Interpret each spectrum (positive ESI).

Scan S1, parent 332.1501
strong (over 20%): 105.0336 [C7H5O+] / 149.0600 [C9H9O2+] | weak (up to 20%): 150.0632
What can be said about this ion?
Ion formula C18H22NO5+; adduct and structure open. This ion alone may not settle the call. (p = 0.93). Retention time: 2.0 min.

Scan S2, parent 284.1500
strong (over 20%): 105.0697 [C8H9+] / 266.1399 [C14H20NO4+ (H2O lost)] | weak (up to 20%): 121.0658 [C8H9O+] / 134.0974 [C9H12N+] / 248.1277 [C14H18NO3+ (2 H2O lost)] / 267.1444 / 284.1512 [C14H22NO5+ (precursor)]
Identity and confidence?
Ion C14H22NO5+, likely [M+H]+ of C14H21NO5; structure open. (p = 0.99). Retention time: 2.3 min.
Structure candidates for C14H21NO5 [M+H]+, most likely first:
3,4,5,6-tetrahydroxy-2-(2-phenylethylamino)hexanal, O=CC(NCCc1ccccc1)C(O)C(O)C(O)CO 0.14
OCC1OC(O)(CNCCc2ccccc2)C(O)C1O (in silico) 0.05
OC1COC(O)(CNCCc2ccccc2)C(O)C1O (in silico) 0.05
OCC1(O)OC(CNCCc2ccccc2)C(O)C1O 0.03
not listed 0.73

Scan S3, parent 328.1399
strong (over 20%): 105.0329 [C7H5O+] / 120.0807 [C8H10N+] / 130.0610 / 132.0785 / 149.0591 [C9H9O2+] / 178.0863 [C10H12NO2+] / 198.0915 [C13H12NO+] / 292.1173 [C15H18NO5+ (2 H2O lost)] / 310.1289 [C15H20NO6+ (H2O lost)] / 328.1448 | weak (up to 20%): 94.0373 / 99.0810 [C6H11O+] / 100.0788 / 101.9914 / 110.0592 [C6H8NO+] / 115.0574 / 123.0417 / 136.9314 / 144.0827 / 150.0920 [C9H12NO+] / 151.0868 / 152.1145 / 166.0873 [C9H12NO2+] / 180.0914 / 193.0816 / 200.1102 / 222.0531 [C11H10O5+•] / 237.0292 / 245.1291 / 256.0865 / 282.1324 / 291.1980 / 292.1800 / 298.6833 / 310.0743 / 326.1761
Identity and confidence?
Ion formula C15H22NO7+; adduct and structure open. (p = 0.98). Retention time: 2.4 min.

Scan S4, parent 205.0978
strong (over 20%): 146.0605 [C9H8NO+ (C2H5NO lost)] / 188.0715 [C11H10NO2+ (NH3 lost)] | weak (up to 20%): 118.0649 [C8H8N+ (C3H5NO2 lost)] / 132.0805 [C9H10N+ (C2H3NO2 lost)] / 143.0729 / 144.0808 [C10H10N+ (CH3NO2 lost)] / 159.0920 [C10H11N2+ (CH2O2 lost)] / 189.0753 / 205.0983 [C11H13N2O2+ (precursor)]
Identity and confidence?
C11H12N2O2, seen as [M+H]+. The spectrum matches Tryptophan, NC(Cc1c[nH]c2ccccc12)C(=O)O (MSI level 2). Ambiguous: O=C(O)CNCc1c[nH]c2ccccc12 fits too. Class: Organoheterocyclic compounds / Indoles and derivatives. Retention time: 2.5 min.

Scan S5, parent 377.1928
strong (over 20%): 215.1395 [C10H19N2O3+] / 216.1243 [C10H18NO4+] / 293.1506 [C15H21N2O4+ (CH8O4 lost)] / 341.1718 [C16H25N2O6+ (2 H2O lost)] / 359.1818 [C16H27N2O7+ (H2O lost)] | weak (up to 20%): 84.0812 [C5H10N+] / 97.0288 [C5H5O2+] / 114.0936 / 116.0703 [C5H10NO2+] / 150.0917 [C9H12NO+] / 180.1011 / 188.0696 / 198.1144 [C13H14N2+•] / 199.1163 / 200.1271 / 205.0997 / 234.1336 [C10H20NO5+] / 294.1578 / 323.1630 / 342.1754 / 360.1874 / 377.1916 [C16H29N2O8+ (precursor)]
Identity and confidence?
Ion C16H29N2O8+, likely [M+H]+ of C16H28N2O8; structure open. Class: Carboxylic acids and derivatives. (p = 0.96). Retention time: 2.5 min.
Structure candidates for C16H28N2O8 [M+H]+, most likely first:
CC(C)C(NCC(=O)C(O)C(O)C(O)CO)C(=O)N1CCCC1C(=O)O (in silico) 0.14
not listed 0.86

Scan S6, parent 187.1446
strong (over 20%): 86.0960 [C5H12N+] / 128.1074 [C7H14NO+ (piece *CCCCCNC(C)=O)] / 145.1338 [C7H17N2O+ (C2H2O lost)] / 187.1447 [C9H19N2O2+ (precursor)] | weak (up to 20%): 114.0919 [C6H12NO+ (piece *CCCCNC(C)=O)] / 118.0636 / 129.1107 / 131.1173 [C6H15N2O+ (C3H4O lost)] / 146.0610 / 146.1373 / 169.1330 [C9H17N2O+ (H2O lost)]
What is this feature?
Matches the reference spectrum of N-(5-acetamidopentyl)acetamide. Formula C9H18N2O2, ion [M+H]+, structure CC(=O)NCCCCCNC(C)=O. (Organic acids and derivatives / Carboxylic acids and derivatives). Retention time: 2.6 min.

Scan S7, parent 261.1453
strong (over 20%): 84.0440 [C4H6NO+] / 86.0962 [C5H12N+] / 132.1021 [C6H14NO2+] / 198.1151 / 244.1199 | weak (up to 20%): 87.0990 / 121.0647 / 130.0509 [C5H8NO3+] / 133.1045 / 142.0491 [C6H8NO3+] / 180.0972
Identity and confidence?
[M+H]+ of gamma-Glutamylleucine (C11H20N2O5); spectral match. C(CC(N)C(=O)O)C(=O)NC(CC(C)C)C(=O)O No standard was run, so an isomer is possible. Class: Organic acids and derivatives / Carboxylic acids and derivatives. Retention time: 2.6 min.

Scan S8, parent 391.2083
strong (over 20%): 230.1397 [C11H20NO4+] / 307.1679 / 355.1877 [C17H27N2O6+ (2 H2O lost)] / 373.1973 [C17H29N2O7+ (H2O lost)] | weak (up to 20%): 86.0959 [C5H12N+] / 98.0958 [C6H12N+] / 116.0703 [C5H10NO2+] / 128.1064 [C7H14NO+] / 164.1084 / 168.1017 [C9H14NO2+] / 170.1190 / 212.1291 [C11H18NO3+] / 229.1557 [C11H21N2O3+] / 231.1441 / 248.1517 / 308.1660 / 337.1751 [C17H25N2O5+ (3 H2O lost)] / 356.1920 / 389.2321 / 391.2111 [C17H31N2O8+ (precursor)]
Which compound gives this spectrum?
Ion C17H31N2O8+, likely [M+H]+ of C17H30N2O8; structure open. Class: Carboxylic acids and derivatives. (p = 0.94). Retention time: 2.6 min.
Structure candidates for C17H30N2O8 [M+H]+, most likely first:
CC(C)CC(NCC(=O)C(O)C(O)C(O)CO)C(=O)N1CCCC1C(=O)O (in silico) 0.15
not listed 0.85

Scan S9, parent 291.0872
strong (over 20%): 123.0441 [C7H7O2+] / 139.0392 [C7H7O3+] / 165.0553 [C9H9O3+] | weak (up to 20%): 95.0489 [C6H7O+] / 107.0486 / 115.0557 / 119.0488 [C8H7O+] / 121.0632 / 124.0460 / 127.0398 [C6H7O3+] / 131.0521 / 140.0425 / 147.0439 [C9H7O2+] / 161.0609 / 188.1094 / 207.0662 [C11H11O4+ (C4H4O2 lost)] / 234.1162 / 273.0767 / 291.0904
Which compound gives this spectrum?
[M+H]+ of C15H14O6. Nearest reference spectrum epicatechin, Oc1cc(O)c2c(c1)OC(c1ccc(O)c(O)c1)C(O)C2; the fit is partial, so an isomer is as likely. Could also be 3`,4,4`,5,7-Pentahydroxyflavan (Oc1cc(O)c2c(c1)OC(c1ccc(O)c(O)c1)CC2O). Compound class: Phenylpropanoids and polyketides / Flavonoids. Retention time: 2.7 min.

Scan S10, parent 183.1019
strong (over 20%): 125.0597 [C7H9O2+ (C3H6O lost)] / 137.0969 [C9H13O+ (CH2O2 lost)] / 153.0548 [C8H9O3+ (C2H6 lost)] / 154.0635 [C8H10O3+•] / 165.0914 [C10H13O2+ (H2O lost)] / 183.1024 [C10H15O3+ (precursor)] | weak (up to 20%): 81.0676 / 83.0502 [C5H7O+] / 85.0644 [C5H9O+ (C5H6O2 lost)] / 93.0694 [C7H9+ (C3H6O3 lost)] / 95.0851 [C7H11+ (C3H4O3 lost)] / 97.0654 [C6H9O+ (C4H6O2 lost)] / 99.0421 / 110.0360 [C6H6O2+•] / 111.0431 / 119.0854 [C9H11+ (CH2O2 + H2O lost)] / 123.0470 / 123.0815 [C8H11O+ (C2H4O2 lost)] / 126.0628 / 139.0410 / 141.0921 [C8H13O2+ (C2H2O lost)] / 141.9570 / 147.0841 / 155.1062 [C9H15O2+ (CO lost)] / 159.9717 / 161.0654 / 165.1342 / 166.0879 / 170.0567
Identity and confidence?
Ion C10H15O3+, likely [M+H]+ of C10H14O3; structure open. (p = 0.85). Retention time: 2.7 min.

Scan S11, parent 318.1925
strong (over 20%): 85.0279 [C4H5O2+] / 102.0906 [C5H12NO+] / 316.2126 / 318.1922 [C15H28NO6+ (precursor)] | weak (up to 20%): 81.0699 [C6H9+] / 83.0852 [C6H11+] / 86.0235 [C3H4NO2+] / 103.0937 / 115.0391 [C5H7O3+] / 123.0436 [C7H7O2+] / 123.1175 [C9H15+] / 128.1082 / 132.0280 / 139.0760 [C8H11O2+] / 144.1028 [C7H14NO2+] / 149.0578 / 150.0636 / 157.0870 [C8H13O3+] / 158.0455 [C6H8NO4+] / 167.0716 / 175.0977 [C8H15O4+] / 178.0636 / 182.0575 / 186.0411 / 194.0573 / 195.0652 / 197.0808 / 204.0521 / 209.0818 / 227.0905 / 235.0984 / 259.1185 [C12H19O6+ (C3H9N lost)] / 263.0939 / 272.1510 / 281.1041 / 316.1715
Identity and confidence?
[M+H]+ of CAR 8:1;O2, C15H27NO6 (rule-based lipid annotation). Only the carbons, unsaturation and extra oxygens of the chain are known. Retention time: 2.7 min.

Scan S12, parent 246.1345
strong (over 20%): 86.0231 [C3H4NO2+] / 86.0967 [C5H12N+] / 132.0293 [C4H6NO4+] | weak (up to 20%): 99.0790 / 102.0539 / 104.0352 [C3H6NO3+] / 130.0660 [C9H8N+] / 133.0330 / 200.1297 / 246.1342 [C11H20NO5+ (precursor)]
Annotation?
Ion C11H20NO5+, likely [M+H]+ of C11H19NO5; structure open. Class: Carboxylic acids and derivatives. (p = 0.97). Retention time: 2.7 min.
Structure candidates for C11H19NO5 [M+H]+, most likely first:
CCCCCC(=O)CC(NCC(=O)O)C(=O)O (in silico) 0.20
not listed 0.80

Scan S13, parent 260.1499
strong (over 20%): 100.0389 [C4H6NO2+] / 116.0701 [C5H10NO2+] / 120.0804 [C8H10N+] / 146.0449 [C5H8NO4+] | weak (up to 20%): 101.0426 / 118.0501 [C4H8NO3+] / 147.0493 / 214.1455 / 260.1499 [C12H22NO5+ (precursor)]
What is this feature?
Ion C12H22NO5+, likely [M+H]+ of C12H21NO5; structure open. Class: Carboxylic acids and derivatives. (p = 0.94). Retention time: 2.7 min.
Structure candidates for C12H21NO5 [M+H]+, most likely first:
CCCCCC(=O)CC(NC(C)C(=O)O)C(=O)O (in silico) 0.20
not listed 0.80

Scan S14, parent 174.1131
strong (over 20%): 86.0961 [C5H12N+ (C3H4O3 lost)] / 128.1072 [C7H14NO+ (CH2O2 lost)] / 132.1019 [C6H14NO2+ (C2H2O lost)] | weak (up to 20%): 87.0989 / 129.1103 / 156.1014 [C8H14NO2+ (H2O lost)] / 174.1144 [C8H16NO3+ (precursor)]
Annotation?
Putatively N-acetyl-l-leucine (C8H15NO3, [M+H]+): CC(=O)NC(CC(C)C)C(=O)O Isomers are not excluded. Class: Organic acids and derivatives > Carboxylic acids and derivatives. Retention time: 2.8 min.

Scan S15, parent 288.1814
strong (over 20%): 128.0711 [C6H10NO2+] / 172.1339 [C9H18NO2+] / 174.0772 [C7H12NO4+] / 228.1620 / 288.1812 [C14H26NO5+ (precursor)] | weak (up to 20%): 79.0520 / 81.0360 / 81.0718 / 82.0653 [C5H8N+] / 86.0966 [C5H12N+] / 95.0857 [C7H11+] / 98.0602 [C5H8NO+] / 109.1022 [C8H13+] / 116.0708 [C5H10NO2+] / 117.0542 [C5H9O3+] / 119.0844 / 137.0949 / 139.1123 [C9H15O+] / 144.0659 [C6H10NO3+] / 144.1013 [C7H14NO2+] / 154.1230 [C9H16NO+] / 155.1097 / 155.1276 / 172.0624 / 173.0613 / 173.1356 / 175.0792 / 182.1603 / 200.1678 / 210.1515 / 229.1609 / 230.1666 / 240.1965 / 242.1791 / 270.1664 / 271.1513
Best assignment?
Ion formula C14H26NO5+; adduct and structure open. (p = 0.99). Retention time: 2.9 min.

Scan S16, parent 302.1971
strong (over 20%): 86.0235 [C3H4NO2+] / 132.0293 [C4H6NO4+] / 188.0928 [C8H14NO4+] / 256.1922 | weak (up to 20%): 96.0806 [C6H10N+] / 112.1128 [C7H14N+] / 142.0870 [C7H12NO2+] / 160.0979 [C7H14NO3+] / 189.0953 / 257.1945 / 302.1972
Annotation?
Ion C15H28NO5+, likely [M+H]+ of C15H27NO5; structure open. Class: Carboxylic acids and derivatives. (p = 0.98). Retention time: 2.9 min.

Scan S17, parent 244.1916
strong (over 20%): 198.1858 [C12H24NO+ (CH2O2 lost)] / 244.1923 [C13H26NO3+ (precursor)] | weak (up to 20%): 86.0965 [C5H12N+] / 142.1212 / 199.1896
Which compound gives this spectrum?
Ion C13H26NO3+, likely [M+H]+ of C13H25NO3; structure open. Class: Carboxylic acids and derivatives. (p = 0.99). Retention time: 3.0 min.

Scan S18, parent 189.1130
strong (over 20%): 97.1009 [C7H13+ (C2H4O4 lost)] / 125.0961 [C8H13O+ (CH2O2 + H2O lost)] / 171.1018 [C9H15O3+ (H2O lost)] / 189.1115 [C9H17O4+ (precursor)] | weak (up to 20%): 79.0537 / 81.0697 / 83.0841 / 86.0958 / 91.0517 / 98.1035 / 107.0851 [C8H11+ (CH6O4 lost)] / 126.0962 / 128.0625 / 135.0822 / 143.1069 [C8H15O2+ (CH2O2 lost)] / 147.1171 / 153.0906 [C9H13O2+ (2 H2O lost)]
Identity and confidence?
C9H16O4, [M+H]+: Azelaic acid or an isomer (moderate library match). O=C(O)CCCCCCCC(=O)O. Class: Fatty Acyls. Retention time: 3.0 min.

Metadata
Sample origin: Homo sapiens
Mass spectrometer: maXis
Clinical group: rotavirus vaccine responder
Extract: ethanol extraction
Recent antibiotic use: <6 months
Material: stool
Title: CMI - UVA Fecal Metabolomics 10.11.2018
Accession: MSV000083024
